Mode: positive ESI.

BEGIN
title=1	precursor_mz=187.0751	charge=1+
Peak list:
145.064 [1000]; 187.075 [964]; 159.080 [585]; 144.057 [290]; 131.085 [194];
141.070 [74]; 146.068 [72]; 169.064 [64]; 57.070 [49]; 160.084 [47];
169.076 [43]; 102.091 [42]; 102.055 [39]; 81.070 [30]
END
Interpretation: Composition C12H11O2+; not identified further. Retention 3.5 min.
Peak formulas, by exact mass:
187.075 C12H11O2+ precursor
169.064 C12H9O+ (loss of H2O)
159.080 C11H11O+ (loss of CO)
145.064 C10H9O+ (loss of C2H2O)
144.057 C10H8O+•
141.070 C11H9+ (loss of CH2O2)
131.085 C10H11+ (loss of C2O2)

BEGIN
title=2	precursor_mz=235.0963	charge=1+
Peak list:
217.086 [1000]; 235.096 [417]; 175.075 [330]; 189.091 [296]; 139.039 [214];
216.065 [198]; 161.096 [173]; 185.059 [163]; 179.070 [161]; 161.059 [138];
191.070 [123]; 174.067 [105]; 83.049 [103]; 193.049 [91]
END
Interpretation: Likely formula C13H14O4 ([M+H]+, ion C13H15O4+). Retention 3.5 min.
Peak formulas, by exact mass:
235.096 C13H15O4+ precursor
217.086 C13H13O3+ (loss of H2O)
193.049 C10H9O4+ (loss of C3H6)
191.070 C11H11O3+ (loss of C2H4O)
189.091 C12H13O2+ (loss of CH2O2)
185.059 C12H9O2+ (loss of CH6O2)
179.070 C10H11O3+ (loss of C3H4O)
175.075 C11H11O2+ (loss of C2H4O2)
174.067 C11H10O2+•
161.096 C11H13O+ (loss of C2H2O3)
161.059 C10H9O2+ (loss of C3H6O2)
139.039 C7H7O3+ (loss of C6H8O)
83.049 C5H7O+

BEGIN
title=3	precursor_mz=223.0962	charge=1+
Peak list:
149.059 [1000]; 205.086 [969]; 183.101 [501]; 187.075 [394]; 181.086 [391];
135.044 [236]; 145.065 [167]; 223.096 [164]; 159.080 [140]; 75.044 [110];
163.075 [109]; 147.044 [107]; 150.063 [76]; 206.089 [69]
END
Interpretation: Composition C12H15O4+; not identified further. Retention 3.6 min.
Peak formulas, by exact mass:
223.096 C12H15O4+ precursor
205.086 C12H13O3+ (loss of H2O)
187.075 C12H11O2+ (loss of 2 H2O)
181.086 C10H13O3+ (loss of C2H2O)
163.075 C10H11O2+ (loss of C2H4O2)
159.080 C11H11O+ (loss of CH2O2 + H2O)
149.059 C9H9O2+ (loss of C3H6O2)
147.044 C9H7O2+ (loss of C3H8O2)
145.065 C10H9O+ (loss of C2H6O3)
135.044 C8H7O2+ (loss of C4H8O2)
75.044 C3H7O2+

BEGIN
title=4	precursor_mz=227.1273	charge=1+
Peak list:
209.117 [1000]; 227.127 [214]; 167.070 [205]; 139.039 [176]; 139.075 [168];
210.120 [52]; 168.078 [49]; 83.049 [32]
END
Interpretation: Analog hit: (3,5-dimethoxyphenyl)methan-1-ol | COc1cc(CO)cc(OC)c1 | [M+H]+ | delta +58.0419 | +C3H6O. Formula C12H18O4, [M+H]+. The formula is firmer than the structure. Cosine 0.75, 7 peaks. Retention 3.6 min.
Peak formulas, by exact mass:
227.127 C12H19O4+ precursor
209.117 C12H17O3+ (loss of H2O)
139.075 C8H11O2+ (loss of C4H8O2)

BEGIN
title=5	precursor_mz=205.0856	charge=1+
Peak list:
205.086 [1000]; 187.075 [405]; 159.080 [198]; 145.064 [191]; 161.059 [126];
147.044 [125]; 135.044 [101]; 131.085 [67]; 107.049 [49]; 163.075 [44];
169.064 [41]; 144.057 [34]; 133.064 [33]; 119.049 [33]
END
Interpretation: Level 3: related to the [M+H-H2O]+ ion of 8-hydroxy-3-(4-oxopentyl)-3,4-dihydroisochromen-1-one, CC(=O)CCCC1Cc2cccc(O)c2C(=O)O1, with -C2H2 (-26.0157 Da). Ion formula C12H13O3+. The link is tentative. Possibly an in-source product of scan 3. Retention 3.6 min.
Peak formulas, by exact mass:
205.086 C12H13O3+ precursor
187.075 C12H11O2+ (loss of H2O)
169.064 C12H9O+ (loss of 2 H2O)
163.075 C10H11O2+ (loss of C2H2O)
161.059 C10H9O2+ (loss of C2H4O)
159.080 C11H11O+ (loss of CH2O2)
147.044 C9H7O2+ (loss of C3H6O)
145.064 C10H9O+ (loss of C2H4O2)
135.044 C8H7O2+ (loss of C4H6O)
133.064 C9H9O+ (loss of C3H4O2)
131.085 C10H11+ (loss of C2H2O3)
119.049 C8H7O+ (loss of C4H6O2)
107.049 C7H7O+ (loss of C5H6O2)

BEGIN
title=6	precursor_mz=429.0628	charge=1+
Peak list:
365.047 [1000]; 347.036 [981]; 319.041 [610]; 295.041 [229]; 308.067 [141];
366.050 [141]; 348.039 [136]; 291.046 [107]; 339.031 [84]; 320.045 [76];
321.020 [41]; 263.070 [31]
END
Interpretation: No confident match or formula. Retention 3.6 min.

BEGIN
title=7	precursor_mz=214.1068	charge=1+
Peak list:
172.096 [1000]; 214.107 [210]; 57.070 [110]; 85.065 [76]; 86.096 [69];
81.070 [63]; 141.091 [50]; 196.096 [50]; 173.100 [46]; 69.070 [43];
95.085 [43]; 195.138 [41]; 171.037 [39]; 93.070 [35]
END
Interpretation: Composition C10H16NO4+; not identified further. Retention 3.7 min.
Peak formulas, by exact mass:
214.107 C10H16NO4+ precursor
196.096 C10H14NO3+ (loss of H2O)
172.096 C8H14NO3+ (loss of C2H2O)
141.091 C8H13O2+ (loss of C2H3NO2)
95.085 C7H11+
86.096 C5H12N+
85.065 C5H9O+
81.070 C6H9+
69.070 C5H9+
57.070 C4H9+

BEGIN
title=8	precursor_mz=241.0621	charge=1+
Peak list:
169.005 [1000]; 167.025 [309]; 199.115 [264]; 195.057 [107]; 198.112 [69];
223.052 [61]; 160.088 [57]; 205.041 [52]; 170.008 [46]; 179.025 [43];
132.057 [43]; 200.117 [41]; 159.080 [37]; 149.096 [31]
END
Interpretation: Composition C12H14ClO3+; not identified further. Retention 3.7 min.
Peak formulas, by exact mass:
223.052 C12H12ClO2+ (loss of H2O)
205.041 C12H10ClO+ (loss of 2 H2O)
195.057 C11H12ClO+ (loss of CH2O2)
179.025 C10H8ClO+ (loss of C2H6O2)
169.005 C8H6ClO2+ (loss of C4H8O)
167.025 C9H8ClO+ (loss of C3H6O2)

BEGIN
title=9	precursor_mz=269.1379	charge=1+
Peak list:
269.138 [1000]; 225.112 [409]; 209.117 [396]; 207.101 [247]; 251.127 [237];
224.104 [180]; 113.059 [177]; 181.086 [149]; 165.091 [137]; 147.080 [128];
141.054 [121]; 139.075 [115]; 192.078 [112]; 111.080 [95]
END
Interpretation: Composition C14H21O5+; not identified further. Retention 3.7 min.
Peak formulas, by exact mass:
269.138 C14H21O5+ precursor
251.127 C14H19O4+ (loss of H2O)
225.112 C12H17O4+ (loss of C2H4O)
224.104 C12H16O4+•
209.117 C12H17O3+ (loss of C2H4O2)
207.101 C12H15O3+ (loss of C2H6O2)
192.078 C11H12O3+•
181.086 C10H13O3+ (loss of C4H8O2)
165.091 C10H13O2+
147.080 C10H11O+
141.054 C7H9O3+
139.075 C8H11O2+
113.059 C6H9O2+
111.080 C7H11O+

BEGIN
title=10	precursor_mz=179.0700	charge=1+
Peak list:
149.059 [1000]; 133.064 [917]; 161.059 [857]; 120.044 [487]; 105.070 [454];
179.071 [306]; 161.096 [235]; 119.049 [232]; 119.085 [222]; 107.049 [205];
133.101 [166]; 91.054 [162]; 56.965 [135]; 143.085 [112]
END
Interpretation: Likely formula C10H10O3 ([M+H]+, ion C10H11O3+). Retention 3.7 min.
Peak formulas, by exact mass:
179.071 C10H11O3+ precursor
161.059 C10H9O2+ (loss of H2O)
149.059 C9H9O2+ (loss of CH2O)
133.064 C9H9O+ (loss of CH2O2)
119.049 C8H7O+ (loss of C2H4O2)
107.049 C7H7O+ (loss of C3H4O2)
105.070 C8H9+ (loss of C2H2O3)
91.054 C7H7+ (loss of C3H4O3)

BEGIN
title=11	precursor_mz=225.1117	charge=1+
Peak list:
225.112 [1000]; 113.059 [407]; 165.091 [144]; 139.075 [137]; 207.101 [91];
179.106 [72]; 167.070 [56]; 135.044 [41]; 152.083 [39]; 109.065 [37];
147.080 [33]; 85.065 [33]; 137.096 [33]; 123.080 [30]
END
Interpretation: Composition C12H17O4+; not identified further. Retention 3.8 min.
Peak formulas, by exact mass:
225.112 C12H17O4+ precursor
207.101 C12H15O3+ (loss of H2O)
179.106 C11H15O2+ (loss of CH2O2)
167.070 C9H11O3+ (loss of C3H6O)
165.091 C10H13O2+ (loss of C2H4O2)
147.080 C10H11O+ (loss of C2H6O3)
139.075 C8H11O2+ (loss of C4H6O2)
137.096 C9H13O+ (loss of C3H4O3)
135.044 C8H7O2+ (loss of C4H10O2)
123.080 C8H11O+
113.059 C6H9O2+
109.065 C7H9O+
85.065 C5H9O+

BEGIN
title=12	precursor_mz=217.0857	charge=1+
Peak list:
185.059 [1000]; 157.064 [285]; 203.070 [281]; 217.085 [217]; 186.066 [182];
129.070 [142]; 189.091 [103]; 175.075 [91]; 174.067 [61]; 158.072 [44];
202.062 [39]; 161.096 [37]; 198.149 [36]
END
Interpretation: Composition C13H13O3+; not identified further. Retention 3.8 min.
Peak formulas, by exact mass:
217.085 C13H13O3+ precursor
203.070 C12H11O3+ (loss of CH2)
189.091 C12H13O2+ (loss of CO)
185.059 C12H9O2+ (loss of CH4O)
175.075 C11H11O2+ (loss of C2H2O)
157.064 C11H9O+ (loss of C2H4O2)
129.070 C10H9+ (loss of C3H4O3)

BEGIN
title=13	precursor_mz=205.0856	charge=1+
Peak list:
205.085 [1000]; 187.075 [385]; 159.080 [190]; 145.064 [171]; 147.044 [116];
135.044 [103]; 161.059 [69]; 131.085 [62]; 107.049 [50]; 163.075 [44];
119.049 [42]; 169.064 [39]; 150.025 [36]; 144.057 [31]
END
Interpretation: Level 3: related to the [M+H-H2O]+ ion of 8-hydroxy-3-(4-oxopentyl)-3,4-dihydroisochromen-1-one, CC(=O)CCCC1Cc2cccc(O)c2C(=O)O1, with -C2H2 (-26.0157 Da). That gives C12H13O3+. The formula is firmer than the structure. Retention 3.8 min.
Peak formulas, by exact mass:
205.085 C12H13O3+ precursor
187.075 C12H11O2+ (loss of H2O)
169.064 C12H9O+ (loss of 2 H2O)
163.075 C10H11O2+ (loss of C2H2O)
161.059 C10H9O2+ (loss of C2H4O)
159.080 C11H11O+ (loss of CH2O2)
147.044 C9H7O2+ (loss of C3H6O)
145.064 C10H9O+ (loss of C2H4O2)
135.044 C8H7O2+ (loss of C4H6O)
131.085 C10H11+ (loss of C2H2O3)
119.049 C8H7O+ (loss of C4H6O2)
107.049 C7H7O+ (loss of C5H6O2)

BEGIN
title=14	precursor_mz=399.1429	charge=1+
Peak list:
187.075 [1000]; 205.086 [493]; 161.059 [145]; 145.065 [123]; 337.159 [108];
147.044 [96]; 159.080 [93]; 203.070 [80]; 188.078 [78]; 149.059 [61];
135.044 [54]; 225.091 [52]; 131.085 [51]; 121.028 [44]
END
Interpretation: Likely formula C22H22O7 ([M+H]+, ion C22H23O7+). Retention 3.8 min.
Peak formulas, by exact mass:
225.091 C15H13O2+
205.086 C12H13O3+
203.070 C12H11O3+
187.075 C12H11O2+
161.059 C10H9O2+
159.080 C11H11O+
149.059 C9H9O2+
147.044 C9H7O2+
145.065 C10H9O+
135.044 C8H7O2+
131.085 C10H11+
121.028 C7H5O2+

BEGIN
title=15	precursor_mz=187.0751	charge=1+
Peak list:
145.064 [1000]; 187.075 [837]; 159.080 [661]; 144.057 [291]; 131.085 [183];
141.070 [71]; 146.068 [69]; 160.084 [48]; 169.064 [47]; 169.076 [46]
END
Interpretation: Composition C12H11O2+; not identified further. Retention 3.9 min.
Peak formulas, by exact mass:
187.075 C12H11O2+ precursor
169.064 C12H9O+ (loss of H2O)
159.080 C11H11O+ (loss of CO)
145.064 C10H9O+ (loss of C2H2O)
144.057 C10H8O+•
141.070 C11H9+ (loss of CH2O2)
131.085 C10H11+ (loss of C2O2)

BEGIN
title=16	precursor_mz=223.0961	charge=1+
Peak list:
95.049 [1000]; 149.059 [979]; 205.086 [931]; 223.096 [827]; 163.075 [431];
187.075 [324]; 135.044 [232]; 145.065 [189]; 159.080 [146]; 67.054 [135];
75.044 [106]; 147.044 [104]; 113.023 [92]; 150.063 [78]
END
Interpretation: Composition C12H15O4+; not identified further. Retention 3.9 min.
Peak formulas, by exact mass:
223.096 C12H15O4+ precursor
205.086 C12H13O3+ (loss of H2O)
187.075 C12H11O2+ (loss of 2 H2O)
163.075 C10H11O2+ (loss of C2H4O2)
159.080 C11H11O+ (loss of CH2O2 + H2O)
149.059 C9H9O2+ (loss of C3H6O2)
147.044 C9H7O2+ (loss of C3H8O2)
145.065 C10H9O+ (loss of C2H6O3)
135.044 C8H7O2+ (loss of C4H8O2)
113.023 C5H5O3+
95.049 C6H7O+
75.044 C3H7O2+
67.054 C5H7+

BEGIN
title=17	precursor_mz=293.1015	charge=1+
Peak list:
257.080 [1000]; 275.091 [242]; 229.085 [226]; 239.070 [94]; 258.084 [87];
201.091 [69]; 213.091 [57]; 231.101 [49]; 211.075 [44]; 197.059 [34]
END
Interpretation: Altenuene, C15H16O6, [M+H]+, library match (level 2). SMILES COc1cc(O)c2c(c1)C1=CC(O)C(O)CC1(C)OC2=O. Retention 3.9 min.
Peak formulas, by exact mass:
275.091 C15H15O5+ (loss of H2O)
257.080 C15H13O4+ (loss of 2 H2O)
239.070 C15H11O3+ (loss of 3 H2O)
231.101 C14H15O3+ (loss of CH2O3)
229.085 C14H13O3+ (loss of CH2O2 + H2O)
213.091 C14H13O2+ (loss of CH4O4)
211.075 C14H11O2+ (loss of CH6O4)
201.091 C13H13O2+ (loss of C2H4O4)
197.059 C13H9O2+ (loss of C2H8O4)

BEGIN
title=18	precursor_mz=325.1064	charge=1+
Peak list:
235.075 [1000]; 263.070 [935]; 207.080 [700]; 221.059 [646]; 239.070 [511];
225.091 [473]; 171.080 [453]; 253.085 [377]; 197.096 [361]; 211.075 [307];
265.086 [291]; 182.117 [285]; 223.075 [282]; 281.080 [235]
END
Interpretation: Composition C19H17O5+; not identified further. Retention 3.9 min.
Peak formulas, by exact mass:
281.080 C17H13O4+ (loss of C2H4O)
265.086 C17H13O3+ (loss of C2H4O2)
263.070 C17H11O3+ (loss of C2H6O2)
253.085 C16H13O3+ (loss of C3H4O2)
239.070 C15H11O3+ (loss of C4H6O2)
235.075 C16H11O2+ (loss of C3H6O3)
225.091 C15H13O2+
223.075 C15H11O2+
221.059 C15H9O2+
211.075 C14H11O2+
207.080 C15H11O+
197.096 C14H13O+
171.080 C12H11O+

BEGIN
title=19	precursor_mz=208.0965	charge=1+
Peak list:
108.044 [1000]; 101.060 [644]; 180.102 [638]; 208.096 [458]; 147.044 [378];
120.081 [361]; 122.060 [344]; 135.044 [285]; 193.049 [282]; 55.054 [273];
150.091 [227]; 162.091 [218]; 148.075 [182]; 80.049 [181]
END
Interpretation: Composition C11H14NO3+; not identified further. Retention 3.9 min.
Peak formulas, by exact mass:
208.096 C11H14NO3+ precursor
180.102 C10H14NO2+ (loss of CO)
162.091 C10H12NO+ (loss of CH2O2)
150.091 C9H12NO+ (loss of C2H2O2)
148.075 C9H10NO+ (loss of C2H4O2)
147.044 C9H7O2+ (loss of C2H7NO)
135.044 C8H7O2+ (loss of C3H7NO)
122.060 C7H8NO+ (loss of C4H6O2)
120.081 C8H10N+ (loss of C3H4O3)
108.044 C6H6NO+
101.060 C5H9O2+
80.049 C5H6N+
55.054 C4H7+

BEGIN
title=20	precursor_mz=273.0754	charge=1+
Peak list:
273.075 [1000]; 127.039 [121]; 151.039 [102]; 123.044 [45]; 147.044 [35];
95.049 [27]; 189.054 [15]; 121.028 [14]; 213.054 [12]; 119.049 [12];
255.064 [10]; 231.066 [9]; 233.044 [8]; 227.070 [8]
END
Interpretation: Likely formula C15H12O5 ([M+H]+, ion C15H13O5+). Retention 3.9 min.
Peak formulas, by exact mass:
273.075 C15H13O5+ precursor
255.064 C15H11O4+ (loss of H2O)
233.044 C12H9O5+ (loss of C3H4)
231.066 C13H11O4+ (loss of C2H2O)
227.070 C14H11O3+ (loss of CH2O2)
213.054 C13H9O3+ (loss of C2H4O2)
189.054 C11H9O3+ (loss of C4H4O2)
151.039 C8H7O3+
147.044 C9H7O2+
127.039 C6H7O3+
123.044 C7H7O2+
121.028 C7H5O2+
119.049 C8H7O+
95.049 C6H7O+

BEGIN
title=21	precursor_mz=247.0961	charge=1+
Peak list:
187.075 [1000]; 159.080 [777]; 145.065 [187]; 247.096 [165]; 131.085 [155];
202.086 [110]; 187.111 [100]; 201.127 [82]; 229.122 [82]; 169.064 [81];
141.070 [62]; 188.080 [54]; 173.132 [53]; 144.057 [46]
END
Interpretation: Composition C14H15O4+; not identified further. Retention 3.9 min.
Peak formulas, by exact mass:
247.096 C14H15O4+ precursor
187.075 C12H11O2+ (loss of C2H4O2)
169.064 C12H9O+ (loss of C2H6O3)
159.080 C11H11O+ (loss of C3H4O3)
145.065 C10H9O+
141.070 C11H9+
131.085 C10H11+

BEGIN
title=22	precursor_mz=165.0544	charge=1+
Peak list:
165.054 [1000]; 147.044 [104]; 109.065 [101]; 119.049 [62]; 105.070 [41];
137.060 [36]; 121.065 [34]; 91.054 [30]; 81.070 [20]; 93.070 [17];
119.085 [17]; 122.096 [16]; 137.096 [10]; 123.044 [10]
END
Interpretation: Composition C9H9O3+; not identified further. Retention 4.0 min.
Peak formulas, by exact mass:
165.054 C9H9O3+ precursor
147.044 C9H7O2+ (loss of H2O)
137.060 C8H9O2+ (loss of CO)
123.044 C7H7O2+ (loss of C2H2O)
121.065 C8H9O+ (loss of CO2)
119.049 C8H7O+ (loss of CH2O2)
109.065 C7H9O+ (loss of C2O2)
93.070 C7H9+ (loss of C2O3)
91.054 C7H7+ (loss of C2H2O3)
81.070 C6H9+ (loss of C3O3)

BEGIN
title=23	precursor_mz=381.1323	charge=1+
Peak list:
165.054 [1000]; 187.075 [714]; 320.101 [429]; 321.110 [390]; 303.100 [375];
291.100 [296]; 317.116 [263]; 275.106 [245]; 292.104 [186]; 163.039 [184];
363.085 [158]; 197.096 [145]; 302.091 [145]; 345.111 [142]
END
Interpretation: Composition C22H21O6+; not identified further. Retention 4.0 min.
Peak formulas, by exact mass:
345.111 C22H17O4+ (loss of 2 H2O)
317.116 C21H17O3+ (loss of CH2O2 + H2O)
303.100 C20H15O3+ (loss of C2H6O3)
291.100 C19H15O3+ (loss of C3H6O3)
275.106 C19H15O2+
197.096 C14H13O+
187.075 C12H11O2+
165.054 C9H9O3+
163.039 C9H7O3+

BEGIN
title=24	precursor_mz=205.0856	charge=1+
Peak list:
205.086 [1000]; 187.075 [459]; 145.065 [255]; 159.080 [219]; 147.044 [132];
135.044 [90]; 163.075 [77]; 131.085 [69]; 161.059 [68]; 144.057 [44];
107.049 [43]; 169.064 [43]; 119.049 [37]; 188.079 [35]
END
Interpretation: Level 3: related to the [M+H-H2O]+ ion of 8-hydroxy-3-(4-oxopentyl)-3,4-dihydroisochromen-1-one, CC(=O)CCCC1Cc2cccc(O)c2C(=O)O1, with -C2H2 (-26.0157 Da). Ion formula C12H13O3+. The formula is firmer than the structure. Retention 4.0 min.
Peak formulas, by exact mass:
205.086 C12H13O3+ precursor
187.075 C12H11O2+ (loss of H2O)
169.064 C12H9O+ (loss of 2 H2O)
163.075 C10H11O2+ (loss of C2H2O)
161.059 C10H9O2+ (loss of C2H4O)
159.080 C11H11O+ (loss of CH2O2)
147.044 C9H7O2+ (loss of C3H6O)
145.065 C10H9O+ (loss of C2H4O2)
135.044 C8H7O2+ (loss of C4H6O)
131.085 C10H11+ (loss of C2H2O3)
119.049 C8H7O+ (loss of C4H6O2)
107.049 C7H7O+ (loss of C5H6O2)

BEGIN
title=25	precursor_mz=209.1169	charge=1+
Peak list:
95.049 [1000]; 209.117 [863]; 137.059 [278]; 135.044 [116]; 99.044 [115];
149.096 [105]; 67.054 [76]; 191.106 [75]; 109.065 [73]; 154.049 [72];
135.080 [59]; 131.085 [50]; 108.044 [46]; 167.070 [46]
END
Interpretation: Composition C12H17O3+; not identified further. Retention 4.0 min.
Peak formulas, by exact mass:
209.117 C12H17O3+ precursor
191.106 C12H15O2+ (loss of H2O)
167.070 C9H11O3+ (loss of C3H6)
149.096 C10H13O+ (loss of C2H4O2)
137.059 C8H9O2+ (loss of C4H8O)
135.080 C9H11O+ (loss of C3H6O2)
135.044 C8H7O2+ (loss of C4H10O)
131.085 C10H11+ (loss of C2H6O3)
109.065 C7H9O+
99.044 C5H7O2+
95.049 C6H7O+
67.054 C5H7+

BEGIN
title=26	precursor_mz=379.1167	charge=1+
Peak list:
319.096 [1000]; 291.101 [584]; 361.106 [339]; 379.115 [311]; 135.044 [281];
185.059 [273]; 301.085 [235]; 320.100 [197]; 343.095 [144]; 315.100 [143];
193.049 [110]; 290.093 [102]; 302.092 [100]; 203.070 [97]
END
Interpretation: Composition C22H19O6+; not identified further. Retention 4.0 min.
Peak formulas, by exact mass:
379.115 C22H19O6+ precursor
361.106 C22H17O5+ (loss of H2O)
343.095 C22H15O4+ (loss of 2 H2O)
319.096 C20H15O4+ (loss of C2H4O2)
315.100 C21H15O3+ (loss of CH2O2 + H2O)
301.085 C20H13O3+ (loss of C2H6O3)
291.101 C19H15O3+ (loss of C3H4O3)
290.093 C19H14O3+•
203.070 C12H11O3+
193.049 C10H9O4+
185.059 C12H9O2+
135.044 C8H7O2+

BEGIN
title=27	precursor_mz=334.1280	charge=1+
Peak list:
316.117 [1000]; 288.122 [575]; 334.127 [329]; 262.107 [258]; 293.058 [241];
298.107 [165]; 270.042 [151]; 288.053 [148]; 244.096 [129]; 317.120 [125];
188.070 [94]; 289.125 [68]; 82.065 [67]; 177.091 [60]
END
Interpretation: Likely formula C17H19NO6 ([M+H]+, ion C17H20NO6+). Retention 4.0 min.
Peak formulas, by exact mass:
334.127 C17H20NO6+ precursor
316.117 C17H18NO5+ (loss of H2O)
298.107 C17H16NO4+ (loss of 2 H2O)
288.122 C16H18NO4+ (loss of CH2O2)
262.107 C14H16NO4+ (loss of C3H4O2)
244.096 C14H14NO3+ (loss of C3H6O3)
188.070 C11H10NO2+
177.091 C11H13O2+
82.065 C5H8N+

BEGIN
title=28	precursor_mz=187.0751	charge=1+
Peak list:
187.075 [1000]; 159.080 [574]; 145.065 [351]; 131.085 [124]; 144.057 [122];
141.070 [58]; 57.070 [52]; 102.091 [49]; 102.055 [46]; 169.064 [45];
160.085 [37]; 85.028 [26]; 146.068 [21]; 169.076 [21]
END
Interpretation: Composition C12H11O2+; not identified further. Retention 4.0 min.
Peak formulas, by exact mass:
187.075 C12H11O2+ precursor
169.064 C12H9O+ (loss of H2O)
159.080 C11H11O+ (loss of CO)
145.065 C10H9O+ (loss of C2H2O)
144.057 C10H8O+•
141.070 C11H9+ (loss of CH2O2)
131.085 C10H11+ (loss of C2O2)
85.028 C4H5O2+

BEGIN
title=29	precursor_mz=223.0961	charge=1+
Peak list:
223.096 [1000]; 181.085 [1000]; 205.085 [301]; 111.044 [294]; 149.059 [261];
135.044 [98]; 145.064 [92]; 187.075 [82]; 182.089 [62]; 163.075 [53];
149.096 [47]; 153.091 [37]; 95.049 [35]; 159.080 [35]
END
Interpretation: Composition C12H15O4+; not identified further. Retention 4.1 min.
Peak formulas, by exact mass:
223.096 C12H15O4+ precursor
205.085 C12H13O3+ (loss of H2O)
187.075 C12H11O2+ (loss of 2 H2O)
181.085 C10H13O3+ (loss of C2H2O)
163.075 C10H11O2+ (loss of C2H4O2)
149.096 C10H13O+ (loss of C2H2O3)
149.059 C9H9O2+ (loss of C3H6O2)
145.064 C10H9O+ (loss of C2H6O3)
135.044 C8H7O2+ (loss of C4H8O2)
111.044 C6H7O2+

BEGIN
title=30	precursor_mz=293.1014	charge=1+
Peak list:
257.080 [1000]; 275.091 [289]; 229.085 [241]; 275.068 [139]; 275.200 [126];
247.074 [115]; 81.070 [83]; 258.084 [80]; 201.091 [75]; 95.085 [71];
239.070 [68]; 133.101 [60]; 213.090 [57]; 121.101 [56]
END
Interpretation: C15H16O6, [M+H]+: Altenuene or an isomer (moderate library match). COc1cc(O)c2c(c1)C1=CC(O)C(O)CC1(C)OC2=O. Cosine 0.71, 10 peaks. Retention 4.1 min.
Peak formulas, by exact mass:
275.091 C15H15O5+ (loss of H2O)
257.080 C15H13O4+ (loss of 2 H2O)
239.070 C15H11O3+ (loss of 3 H2O)
229.085 C14H13O3+ (loss of CH2O2 + H2O)
213.090 C14H13O2+ (loss of CH4O4)
201.091 C13H13O2+ (loss of C2H4O4)

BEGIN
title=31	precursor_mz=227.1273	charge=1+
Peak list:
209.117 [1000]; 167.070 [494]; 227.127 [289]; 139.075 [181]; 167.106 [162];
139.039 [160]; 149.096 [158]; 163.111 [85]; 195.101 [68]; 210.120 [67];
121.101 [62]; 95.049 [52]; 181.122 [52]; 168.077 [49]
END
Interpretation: Likely formula C12H18O4 ([M+H]+, ion C12H19O4+). Class: Pyrans. Retention 4.1 min.
Chance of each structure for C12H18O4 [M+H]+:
Scopupyrone, COc1cc(C(C)CC(C)O)oc(=O)c1C (0.31)
none of these (0.69)
Peak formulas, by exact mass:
227.127 C12H19O4+ precursor
209.117 C12H17O3+ (loss of H2O)
195.101 C11H15O3+ (loss of CH4O)
181.122 C11H17O2+ (loss of CH2O2)
167.106 C10H15O2+ (loss of C2H4O2)
167.070 C9H11O3+ (loss of C3H8O)
163.111 C11H15O+ (loss of CH2O2 + H2O)
149.096 C10H13O+ (loss of C2H6O3)
139.075 C8H11O2+ (loss of C4H8O2)
139.039 C7H7O3+ (loss of C5H12O)
121.101 C9H13+
95.049 C6H7O+

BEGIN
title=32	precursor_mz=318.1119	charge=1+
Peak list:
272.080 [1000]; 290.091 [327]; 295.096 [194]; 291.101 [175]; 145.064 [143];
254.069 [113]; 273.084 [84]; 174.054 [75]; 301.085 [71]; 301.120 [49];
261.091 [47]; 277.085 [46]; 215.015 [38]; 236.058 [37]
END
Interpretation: Not annotated. Retention 4.1 min.

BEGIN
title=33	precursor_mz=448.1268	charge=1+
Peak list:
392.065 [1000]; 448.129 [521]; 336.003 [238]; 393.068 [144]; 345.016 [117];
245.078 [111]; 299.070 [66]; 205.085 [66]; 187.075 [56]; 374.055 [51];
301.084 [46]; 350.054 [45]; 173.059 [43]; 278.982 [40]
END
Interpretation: Unknown. Retention 4.2 min.

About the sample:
Species: Alternaria
Mass spectrometer: Q Exactive
Sample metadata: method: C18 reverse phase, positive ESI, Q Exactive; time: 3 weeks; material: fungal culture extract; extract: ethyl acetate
Title: Chemical and Genetic Fungal Diversity
